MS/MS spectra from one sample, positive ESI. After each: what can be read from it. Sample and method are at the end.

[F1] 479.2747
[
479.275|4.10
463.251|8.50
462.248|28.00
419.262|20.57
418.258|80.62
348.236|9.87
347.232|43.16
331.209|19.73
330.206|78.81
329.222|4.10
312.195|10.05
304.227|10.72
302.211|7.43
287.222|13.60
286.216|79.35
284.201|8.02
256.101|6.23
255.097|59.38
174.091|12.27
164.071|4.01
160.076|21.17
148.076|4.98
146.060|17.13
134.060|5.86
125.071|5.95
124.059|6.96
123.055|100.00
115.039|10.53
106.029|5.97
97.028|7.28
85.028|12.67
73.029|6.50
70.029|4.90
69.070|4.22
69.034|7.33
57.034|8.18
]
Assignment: Composition C25H39N2O7+; not identified further. RT 4.1 min.
Peak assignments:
  m/z 57.034 C3H5O+
  m/z 69.034 C4H5O+
  m/z 69.070 C5H9+
  m/z 70.029 C3H4NO+
  m/z 73.029 C3H5O2+
  m/z 85.028 C4H5O2+
  m/z 97.028 C5H5O2+
  m/z 106.029 C6H4NO+
  m/z 115.039 C5H7O3+
  m/z 123.055 C6H7N2O+
  m/z 125.071 C6H9N2O+
  m/z 134.060 C8H8NO+
  m/z 146.060 C9H8NO+
  m/z 148.076 C9H10NO+
  m/z 160.076 C10H10NO+
  m/z 164.071 C9H10NO2+
  m/z 174.091 C11H12NO+
  m/z 255.097 C11H15N2O5+
  m/z 284.201 C19H26NO+ (loss of C6H13NO6)
  m/z 286.216 C19H28NO+ (loss of C6H11NO6)
  m/z 302.211 C19H28NO2+ (loss of C6H11NO5)
  m/z 304.227 C19H30NO2+ (loss of C6H9NO5)
  m/z 312.195 C20H26NO2+ (loss of C5H13NO5)
  m/z 329.222 C20H29N2O2+ (loss of C5H10O5)
  m/z 330.206 C20H28NO3+ (loss of C5H11NO4)
  m/z 347.232 C20H31N2O3+ (loss of C5H8O4)
  m/z 418.258 C24H36NO5+ (loss of CH3NO2)
  m/z 462.248 C25H36NO7+ (loss of NH3)
  m/z 479.275 precursor

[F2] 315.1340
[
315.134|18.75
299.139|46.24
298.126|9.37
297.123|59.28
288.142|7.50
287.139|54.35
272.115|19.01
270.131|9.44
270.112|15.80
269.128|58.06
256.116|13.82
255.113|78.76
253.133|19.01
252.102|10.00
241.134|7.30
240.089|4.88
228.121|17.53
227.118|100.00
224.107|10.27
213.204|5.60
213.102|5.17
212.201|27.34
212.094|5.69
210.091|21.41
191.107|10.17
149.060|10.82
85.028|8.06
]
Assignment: Ion C17H19N2O4+, likely [M+H]+ of C17H18N2O4; structure open. Likely class: Tetrapyrroles and derivatives. RT 3.7 min.
Possible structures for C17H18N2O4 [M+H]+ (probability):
  C=CC1=C(C)C(=O)NC1=Cc1[nH]c(C=O)c(CCC(=O)O)c1C (0.18)
  C=CC1=C(C)C(=Cc2[nH]c(C=O)c(CCC(=O)O)c2C)NC1=O (0.09)
  not listed (0.73)
Peak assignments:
  m/z 85.028 C4H5O2+
  m/z 149.060 C9H9O2+ (loss of C8H10N2O2)
  m/z 191.107 C12H15O2+ (loss of C5H4N2O2)
  m/z 210.091 C14H12NO+ (loss of C3H7NO3)
  m/z 213.102 C13H13N2O+ (loss of C4H6O3)
  m/z 224.107 C15H14NO+ (loss of C2H5NO3)
  m/z 227.118 C14H15N2O+ (loss of C3H4O3)
  m/z 241.134 C15H17N2O+ (loss of C2H2O3)
  m/z 252.102 C16H14NO2+ (loss of CH5NO2)
  m/z 253.133 C16H17N2O+ (loss of CH2O3)
  m/z 255.113 C15H15N2O2+ (loss of C2H4O2)
  m/z 269.128 C16H17N2O2+ (loss of CH2O2)
  m/z 270.112 C16H16NO3+ (loss of CH3NO)
  m/z 272.115 C15H16N2O3+•
  m/z 287.139 C16H19N2O3+ (loss of CO)
  m/z 297.123 C17H17N2O3+ (loss of H2O)
  m/z 315.134 precursor

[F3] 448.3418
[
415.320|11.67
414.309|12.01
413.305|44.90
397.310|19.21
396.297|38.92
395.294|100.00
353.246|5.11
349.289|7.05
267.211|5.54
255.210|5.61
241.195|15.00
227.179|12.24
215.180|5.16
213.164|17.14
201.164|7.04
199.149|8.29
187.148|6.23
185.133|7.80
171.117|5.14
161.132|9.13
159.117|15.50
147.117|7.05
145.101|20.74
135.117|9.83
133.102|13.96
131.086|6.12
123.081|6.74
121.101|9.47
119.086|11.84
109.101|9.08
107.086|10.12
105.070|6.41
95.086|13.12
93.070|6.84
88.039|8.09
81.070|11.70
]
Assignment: Ion C27H46NO4+, likely [M+NH4]+ of C27H42O4; structure open. Likely class: Steroids and steroid derivatives. RT 4.4 min.
Peak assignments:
  m/z 81.070 C6H9+
  m/z 93.070 C7H9+
  m/z 95.086 C7H11+
  m/z 105.070 C8H9+
  m/z 107.086 C8H11+
  m/z 109.101 C8H13+
  m/z 119.086 C9H11+
  m/z 121.101 C9H13+
  m/z 123.081 C8H11O+
  m/z 131.086 C10H11+
  m/z 133.102 C10H13+
  m/z 135.117 C10H15+
  m/z 145.101 C11H13+
  m/z 147.117 C11H15+
  m/z 159.117 C12H15+
  m/z 161.132 C12H17+
  m/z 171.117 C13H15+
  m/z 185.133 C14H17+
  m/z 187.148 C14H19+
  m/z 199.149 C15H19+
  m/z 201.164 C15H21+
  m/z 213.164 C16H21+
  m/z 227.179 C17H23+
  m/z 241.195 C18H25+
  m/z 255.210 C19H27+ (loss of C8H19NO4)
  m/z 349.289 C26H37+ (loss of CH9NO4)
  m/z 353.246 C24H33O2+ (loss of C3H13NO2)
  m/z 395.294 C27H39O2+ (loss of 2 H2O + NH3)
  m/z 413.305 C27H41O3+ (loss of H2O + NH3)

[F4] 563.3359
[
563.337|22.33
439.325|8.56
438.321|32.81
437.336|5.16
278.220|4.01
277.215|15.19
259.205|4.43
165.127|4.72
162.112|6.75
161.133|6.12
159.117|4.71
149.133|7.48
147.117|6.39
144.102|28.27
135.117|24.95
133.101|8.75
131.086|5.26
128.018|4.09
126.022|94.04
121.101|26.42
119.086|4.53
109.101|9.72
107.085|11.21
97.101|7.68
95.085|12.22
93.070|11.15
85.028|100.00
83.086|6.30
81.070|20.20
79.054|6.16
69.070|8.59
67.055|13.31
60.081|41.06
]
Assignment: Ion C27H51N2O8S+, likely [M+H]+ of C27H50N2O8S; structure open. RT 4.0 min.
Possible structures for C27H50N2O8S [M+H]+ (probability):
  C[N+](C)(C)CC(CC(=O)[O-])OC(=O)CCCCCCCC=CCCCCCCCC(=O)NCCS(=O)(=O)O (in silico) (0.19)
  not listed (0.81)
Peak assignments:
  m/z 60.081 C3H10N+
  m/z 67.055 C5H7+
  m/z 69.070 C5H9+
  m/z 79.054 C6H7+
  m/z 81.070 C6H9+
  m/z 83.086 C6H11+
  m/z 85.028 C4H5O2+
  m/z 93.070 C7H9+
  m/z 95.085 C7H11+
  m/z 97.101 C7H13+
  m/z 107.085 C8H11+
  m/z 109.101 C8H13+
  m/z 119.086 C9H11+
  m/z 121.101 C9H13+
  m/z 126.022 C2H8NO3S+
  m/z 128.018 CH6NO6+
  m/z 131.086 C10H11+
  m/z 133.101 C10H13+
  m/z 135.117 C10H15+
  m/z 144.102 C7H14NO2+
  m/z 147.117 C11H15+
  m/z 149.133 C11H17+
  m/z 159.117 C12H15+
  m/z 161.133 C12H17+
  m/z 162.112 C7H16NO3+
  m/z 165.127 C11H17O+
  m/z 259.205 C18H27O+
  m/z 437.336 C25H45N2O4+ (loss of C2H6O4S)
  m/z 438.321 C25H44NO5+ (loss of C2H7NO3S)
  m/z 563.337 precursor

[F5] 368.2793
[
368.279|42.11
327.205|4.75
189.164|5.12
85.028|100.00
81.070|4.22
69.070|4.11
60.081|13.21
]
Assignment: Composition C21H38NO4+; not identified further. Likely class: Fatty Acyls. RT 4.5 min.
Peak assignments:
  m/z 60.081 C3H10N+
  m/z 69.070 C5H9+
  m/z 81.070 C6H9+
  m/z 85.028 C4H5O2+
  m/z 189.164 C14H21+ (loss of C7H17NO4)
  m/z 368.279 precursor

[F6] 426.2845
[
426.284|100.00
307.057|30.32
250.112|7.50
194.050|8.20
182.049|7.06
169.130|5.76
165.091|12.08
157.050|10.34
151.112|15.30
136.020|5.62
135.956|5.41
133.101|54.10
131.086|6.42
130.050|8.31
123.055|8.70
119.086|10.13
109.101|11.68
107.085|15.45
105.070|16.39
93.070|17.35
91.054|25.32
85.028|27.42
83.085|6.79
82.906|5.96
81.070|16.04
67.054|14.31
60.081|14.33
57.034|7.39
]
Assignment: Fragments are those of a acylcarnitine. Mass fits CAR 16:3;O2, C23H39NO6, as [M+H]+. RT 3.5 min.
Peak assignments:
  m/z 57.034 C3H5O+
  m/z 60.081 C3H10N+
  m/z 67.054 C5H7+
  m/z 81.070 C6H9+
  m/z 83.085 C6H11+
  m/z 85.028 C4H5O2+
  m/z 91.054 C7H7+
  m/z 93.070 C7H9+
  m/z 105.070 C8H9+
  m/z 107.085 C8H11+
  m/z 109.101 C8H13+
  m/z 119.086 C9H11+
  m/z 130.050 C5H8NO3+
  m/z 131.086 C10H11+
  m/z 133.101 C10H13+
  m/z 151.112 C10H15O+
  m/z 157.050 C7H9O4+
  m/z 165.091 C10H13O2+
  m/z 426.284 precursor

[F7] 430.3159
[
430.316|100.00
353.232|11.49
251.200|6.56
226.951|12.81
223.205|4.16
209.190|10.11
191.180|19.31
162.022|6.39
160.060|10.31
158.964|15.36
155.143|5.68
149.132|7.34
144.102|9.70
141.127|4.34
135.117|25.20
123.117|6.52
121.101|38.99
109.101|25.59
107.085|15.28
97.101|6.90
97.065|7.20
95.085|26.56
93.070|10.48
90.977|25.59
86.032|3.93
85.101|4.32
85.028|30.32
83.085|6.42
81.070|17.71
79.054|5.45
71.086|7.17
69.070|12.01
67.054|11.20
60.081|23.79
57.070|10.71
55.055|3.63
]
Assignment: CAR 16:1;O2, C23H43NO6, [M+H]+; acylcarnitine by its class-specific fragments. RT 4.1 min.
Peak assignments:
  m/z 55.055 C4H7+
  m/z 57.070 C4H9+
  m/z 60.081 C3H10N+
  m/z 67.054 C5H7+
  m/z 69.070 C5H9+
  m/z 71.086 C5H11+
  m/z 79.054 C6H7+
  m/z 81.070 C6H9+
  m/z 83.085 C6H11+
  m/z 85.028 C4H5O2+
  m/z 85.101 C6H13+
  m/z 93.070 C7H9+
  m/z 95.085 C7H11+
  m/z 97.065 C6H9O+
  m/z 97.101 C7H13+
  m/z 107.085 C8H11+
  m/z 109.101 C8H13+
  m/z 121.101 C9H13+
  m/z 123.117 C9H15+
  m/z 135.117 C10H15+
  m/z 141.127 C9H17O+
  m/z 144.102 C7H14NO2+
  m/z 149.132 C11H17+
  m/z 155.143 C10H19O+
  m/z 160.060 C6H10NO4+
  m/z 191.180 C14H23+
  m/z 209.190 C14H25O+
  m/z 223.205 C15H27O+
  m/z 251.200 C16H27O2+ (loss of C7H17NO4)
  m/z 353.232 C20H33O5+ (loss of C3H11NO)
  m/z 430.316 precursor

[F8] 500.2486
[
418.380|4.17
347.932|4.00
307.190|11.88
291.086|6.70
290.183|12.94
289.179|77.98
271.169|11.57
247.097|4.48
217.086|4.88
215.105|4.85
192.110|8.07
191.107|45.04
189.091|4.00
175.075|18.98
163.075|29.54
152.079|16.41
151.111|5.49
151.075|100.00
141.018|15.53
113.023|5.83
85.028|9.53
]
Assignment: Ion C24H38NO10+, likely [M+NH4]+ of C24H34O10; structure open. RT 3.8 min.
Peak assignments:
  m/z 85.028 C4H5O2+
  m/z 113.023 C5H5O3+
  m/z 141.018 C6H5O4+
  m/z 151.075 C9H11O2+
  m/z 151.111 C10H15O+
  m/z 163.075 C10H11O2+
  m/z 175.075 C11H11O2+
  m/z 189.091 C12H13O2+
  m/z 191.107 C12H15O2+
  m/z 217.086 C13H13O3+
  m/z 247.097 C14H15O4+
  m/z 271.169 C18H23O2+
  m/z 289.179 C18H25O3+
  m/z 307.190 C18H27O4+ (loss of C6H11NO6)

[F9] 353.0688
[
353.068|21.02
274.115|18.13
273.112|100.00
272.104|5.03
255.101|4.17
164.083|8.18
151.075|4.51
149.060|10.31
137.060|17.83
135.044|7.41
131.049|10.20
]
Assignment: Ion C16H17O7S+, likely [M+H]+ of C16H16O7S; structure open. Likely class: Stilbenes. RT 4.2 min.
Peak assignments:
  m/z 131.049 C9H7O+
  m/z 135.044 C8H7O2+
  m/z 137.060 C8H9O2+
  m/z 149.060 C9H9O2+
  m/z 151.075 C9H11O2+
  m/z 255.101 C16H15O3+ (loss of H2O4S)
  m/z 273.112 C16H17O4+ (loss of SO3)
  m/z 353.068 precursor

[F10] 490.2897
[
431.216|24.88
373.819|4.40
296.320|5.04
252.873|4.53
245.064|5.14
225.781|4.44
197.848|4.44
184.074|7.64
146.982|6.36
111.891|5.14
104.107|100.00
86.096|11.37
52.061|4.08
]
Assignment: Lipid LPC 14:0 (C22H46NO7P, [M+Na]+); chains and positions are not fixed. RT 4.8 min.
Peak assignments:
  m/z 86.096 C5H12N+
  m/z 104.107 C5H14NO+
  m/z 146.982 C2H5NaO4P+
  m/z 431.216 C19H37NaO7P+ (loss of C3H9N)

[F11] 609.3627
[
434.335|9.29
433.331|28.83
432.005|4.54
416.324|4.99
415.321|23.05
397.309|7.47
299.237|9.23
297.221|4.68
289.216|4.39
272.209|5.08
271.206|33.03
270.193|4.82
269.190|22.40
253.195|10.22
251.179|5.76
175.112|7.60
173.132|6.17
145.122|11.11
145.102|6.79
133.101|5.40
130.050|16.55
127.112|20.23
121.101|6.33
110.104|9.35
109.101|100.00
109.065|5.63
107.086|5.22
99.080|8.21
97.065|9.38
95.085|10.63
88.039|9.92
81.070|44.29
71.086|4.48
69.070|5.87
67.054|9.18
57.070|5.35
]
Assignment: Composition C33H53O10+; not identified further. Likely class: Steroids and steroid derivatives. RT 4.3 min.
Peak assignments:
  m/z 57.070 C4H9+
  m/z 67.054 C5H7+
  m/z 69.070 C5H9+
  m/z 71.086 C5H11+
  m/z 81.070 C6H9+
  m/z 95.085 C7H11+
  m/z 97.065 C6H9O+
  m/z 99.080 C6H11O+
  m/z 107.086 C8H11+
  m/z 109.065 C7H9O+
  m/z 109.101 C8H13+
  m/z 121.101 C9H13+
  m/z 127.112 C8H15O+
  m/z 133.101 C10H13+
  m/z 145.102 C11H13+
  m/z 145.122 C8H17O2+
  m/z 173.132 C13H17+
  m/z 175.112 C12H15O+
  m/z 251.179 C19H23+
  m/z 253.195 C19H25+
  m/z 269.190 C19H25O+
  m/z 271.206 C19H27O+
  m/z 289.216 C19H29O2+
  m/z 297.221 C21H29O+
  m/z 299.237 C21H31O+
  m/z 397.309 C27H41O2+
  m/z 415.321 C27H43O3+ (loss of C6H10O7)
  m/z 433.331 C27H45O4+ (loss of C6H8O6)

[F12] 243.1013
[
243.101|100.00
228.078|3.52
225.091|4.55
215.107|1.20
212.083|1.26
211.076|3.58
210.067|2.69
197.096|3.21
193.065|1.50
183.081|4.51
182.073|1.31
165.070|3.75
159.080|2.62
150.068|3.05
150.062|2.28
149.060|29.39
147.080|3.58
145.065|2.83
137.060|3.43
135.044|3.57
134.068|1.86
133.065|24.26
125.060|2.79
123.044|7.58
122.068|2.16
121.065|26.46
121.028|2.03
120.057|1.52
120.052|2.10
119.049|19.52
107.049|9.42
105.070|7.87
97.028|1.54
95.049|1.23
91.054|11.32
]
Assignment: Composition C15H15O3+; not identified further. Likely class: Stilbenes. RT 3.5 min.
Peak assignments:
  m/z 91.054 C7H7+ (loss of C8H8O3)
  m/z 95.049 C6H7O+ (loss of C9H8O2)
  m/z 97.028 C5H5O2+ (loss of C10H10O)
  m/z 105.070 C8H9+ (loss of C7H6O3)
  m/z 107.049 C7H7O+ (loss of C8H8O2)
  m/z 119.049 C8H7O+ (loss of C7H8O2)
  m/z 121.028 C7H5O2+ (loss of C8H10O)
  m/z 121.065 C8H9O+ (loss of C7H6O2)
  m/z 123.044 C7H7O2+ (loss of C8H8O)
  m/z 125.060 C7H9O2+ (loss of C8H6O)
  m/z 133.065 C9H9O+ (loss of C6H6O2)
  m/z 135.044 C8H7O2+ (loss of C7H8O)
  m/z 137.060 C8H9O2+ (loss of C7H6O)
  m/z 145.065 C10H9O+ (loss of C5H6O2)
  m/z 147.080 C10H11O+ (loss of C5H4O2)
  m/z 149.060 C9H9O2+ (loss of C6H6O)
  m/z 150.068 C9H10O2+•
  m/z 159.080 C11H11O+ (loss of C4H4O2)
  m/z 165.070 C13H9+ (loss of C2H6O3)
  m/z 183.081 C13H11O+ (loss of C2H4O2)
  m/z 193.065 C14H9O+ (loss of CH6O2)
  m/z 197.096 C14H13O+ (loss of CH2O2)
  m/z 211.076 C14H11O2+ (loss of CH4O)
  m/z 215.107 C14H15O2+ (loss of CO)
  m/z 225.091 C15H13O2+ (loss of H2O)
  m/z 228.078 C14H12O3+•
  m/z 243.101 precursor

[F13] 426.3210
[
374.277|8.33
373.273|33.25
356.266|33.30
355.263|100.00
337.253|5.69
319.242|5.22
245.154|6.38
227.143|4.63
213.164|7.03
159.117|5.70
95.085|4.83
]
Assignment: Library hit: cholic acid; C24H40O5; [M+NH4]+; CC(CCC(=O)O)C1CCC2C3C(O)CC4CC(O)CCC4(C)C3CC(O)C12C. (Steroids and steroid derivatives). RT 4.3 min.
Peak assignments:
  m/z 95.085 C7H11+
  m/z 159.117 C12H15+
  m/z 213.164 C16H21+
  m/z 227.143 C16H19O+ (loss of C8H25NO4)
  m/z 337.253 C24H33O+ (loss of H11NO4)
  m/z 355.263 C24H35O2+ (loss of H9NO3)
  m/z 373.273 C24H37O3+ (loss of 2 H2O + NH3)

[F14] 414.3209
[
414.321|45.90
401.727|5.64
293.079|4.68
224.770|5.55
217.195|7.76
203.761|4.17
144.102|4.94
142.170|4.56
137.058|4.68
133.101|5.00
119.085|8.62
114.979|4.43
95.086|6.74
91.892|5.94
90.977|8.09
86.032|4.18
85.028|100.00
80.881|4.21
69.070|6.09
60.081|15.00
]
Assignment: [M+H]+ of CAR 16:1;O, C23H43NO5 (rule-based lipid annotation). RT 4.1 min.
Peak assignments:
  m/z 60.081 C3H10N+
  m/z 69.070 C5H9+
  m/z 85.028 C4H5O2+
  m/z 95.086 C7H11+
  m/z 119.085 C9H11+
  m/z 133.101 C10H13+
  m/z 144.102 C7H14NO2+
  m/z 217.195 C16H25+ (loss of C7H19NO5)
  m/z 414.321 precursor

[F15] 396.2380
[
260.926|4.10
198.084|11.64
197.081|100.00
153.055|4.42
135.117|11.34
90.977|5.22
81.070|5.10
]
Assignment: Composition C21H34NO6+; not identified further. RT 4.8 min.
Peak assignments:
  m/z 81.070 C6H9+
  m/z 135.117 C10H15+
  m/z 153.055 C8H9O3+
  m/z 197.081 C10H13O4+ (loss of C11H21NO2)

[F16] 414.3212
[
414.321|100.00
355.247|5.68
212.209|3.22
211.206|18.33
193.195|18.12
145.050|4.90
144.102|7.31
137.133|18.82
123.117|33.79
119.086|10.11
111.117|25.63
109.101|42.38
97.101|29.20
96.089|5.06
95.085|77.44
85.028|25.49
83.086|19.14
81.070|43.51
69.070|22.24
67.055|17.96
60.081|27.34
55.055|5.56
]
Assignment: Composition C23H44NO5+; not identified further. RT 4.7 min.
Peak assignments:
  m/z 55.055 C4H7+
  m/z 60.081 C3H10N+
  m/z 67.055 C5H7+
  m/z 69.070 C5H9+
  m/z 81.070 C6H9+
  m/z 83.086 C6H11+
  m/z 85.028 C4H5O2+
  m/z 95.085 C7H11+
  m/z 97.101 C7H13+
  m/z 109.101 C8H13+
  m/z 111.117 C8H15+
  m/z 119.086 C9H11+
  m/z 123.117 C9H15+
  m/z 137.133 C10H17+
  m/z 144.102 C7H14NO2+
  m/z 145.050 C6H9O4+
  m/z 193.195 C14H25+
  m/z 211.206 C14H27O+
  m/z 355.247 C20H35O5+ (loss of C3H9N)
  m/z 414.321 precursor

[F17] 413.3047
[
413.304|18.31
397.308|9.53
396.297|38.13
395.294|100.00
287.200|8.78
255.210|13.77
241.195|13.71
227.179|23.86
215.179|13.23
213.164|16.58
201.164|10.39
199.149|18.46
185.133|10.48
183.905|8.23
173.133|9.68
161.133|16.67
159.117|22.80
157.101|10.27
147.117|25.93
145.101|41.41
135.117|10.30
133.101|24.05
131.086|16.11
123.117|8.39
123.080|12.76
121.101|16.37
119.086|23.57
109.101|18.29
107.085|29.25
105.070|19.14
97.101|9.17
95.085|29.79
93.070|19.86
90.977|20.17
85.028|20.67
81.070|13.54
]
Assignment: Composition C27H41O3+; not identified further. Likely class: Steroids and steroid derivatives. RT 4.4 min.
Peak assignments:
  m/z 81.070 C6H9+
  m/z 85.028 C4H5O2+
  m/z 93.070 C7H9+
  m/z 95.085 C7H11+
  m/z 97.101 C7H13+
  m/z 105.070 C8H9+
  m/z 107.085 C8H11+
  m/z 109.101 C8H13+
  m/z 119.086 C9H11+
  m/z 121.101 C9H13+
  m/z 123.080 C8H11O+
  m/z 123.117 C9H15+
  m/z 131.086 C10H11+
  m/z 133.101 C10H13+
  m/z 135.117 C10H15+
  m/z 145.101 C11H13+
  m/z 147.117 C11H15+
  m/z 157.101 C12H13+
  m/z 159.117 C12H15+
  m/z 161.133 C12H17+
  m/z 173.133 C13H17+
  m/z 185.133 C14H17+
  m/z 199.149 C15H19+
  m/z 201.164 C15H21+
  m/z 213.164 C16H21+
  m/z 215.179 C16H23+ (loss of C11H18O3)
  m/z 227.179 C17H23+ (loss of C10H18O3)
  m/z 241.195 C18H25+ (loss of C9H16O3)
  m/z 255.210 C19H27+ (loss of C8H14O3)
  m/z 287.200 C19H27O2+ (loss of C8H14O)
  m/z 395.294 C27H39O2+ (loss of H2O)
  m/z 413.304 precursor

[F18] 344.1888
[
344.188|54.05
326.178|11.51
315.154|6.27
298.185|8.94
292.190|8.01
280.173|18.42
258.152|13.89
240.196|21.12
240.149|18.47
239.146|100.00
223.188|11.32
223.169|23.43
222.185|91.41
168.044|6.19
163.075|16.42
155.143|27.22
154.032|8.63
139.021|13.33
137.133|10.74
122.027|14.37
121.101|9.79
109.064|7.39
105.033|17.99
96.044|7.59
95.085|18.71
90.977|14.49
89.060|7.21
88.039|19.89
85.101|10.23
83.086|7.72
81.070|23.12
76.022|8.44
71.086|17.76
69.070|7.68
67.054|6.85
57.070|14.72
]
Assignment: Ion C17H30NO4S+, likely [M+H]+ of C17H29NO4S; structure open. Likely class: Carboxylic acids and derivatives. RT 4.1 min.
Peak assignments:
  m/z 57.070 C4H9+
  m/z 67.054 C5H7+
  m/z 69.070 C5H9+
  m/z 71.086 C5H11+
  m/z 76.022 C2H6NS+
  m/z 81.070 C6H9+
  m/z 83.086 C6H11+
  m/z 85.101 C6H13+
  m/z 88.039 C3H6NO2+
  m/z 95.085 C7H11+
  m/z 96.044 C5H6NO+
  m/z 105.033 C7H5O+
  m/z 109.064 C7H9O+
  m/z 121.101 C9H13+
  m/z 122.027 C3H8NO2S+
  m/z 137.133 C10H17+
  m/z 139.021 C7H7OS+
  m/z 154.032 C7H8NOS+ (loss of C10H22O3)
  m/z 155.143 C10H19O+ (loss of C7H11NO3S)
  m/z 163.075 C10H11O2+ (loss of C7H19NO2S)
  m/z 222.185 C14H24NO+ (loss of C3H6O3S)
  m/z 223.169 C14H23O2+ (loss of C3H7NO2S)
  m/z 239.146 C14H23OS+ (loss of C3H7NO3)
  m/z 240.196 C14H26NO2+ (loss of C3H4O2S)
  m/z 258.152 C13H24NO2S+ (loss of C4H6O2)
  m/z 280.173 C16H26NOS+ (loss of CH2O2 + H2O)
  m/z 292.190 C17H26NO3+ (loss of H4OS)
  m/z 326.178 C17H28NO3S+ (loss of H2O)
  m/z 344.188 precursor

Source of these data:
Species: Mus sp.
MS platform: Q Exactive
This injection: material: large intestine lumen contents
Data set: Mice GI lumen contents
Repository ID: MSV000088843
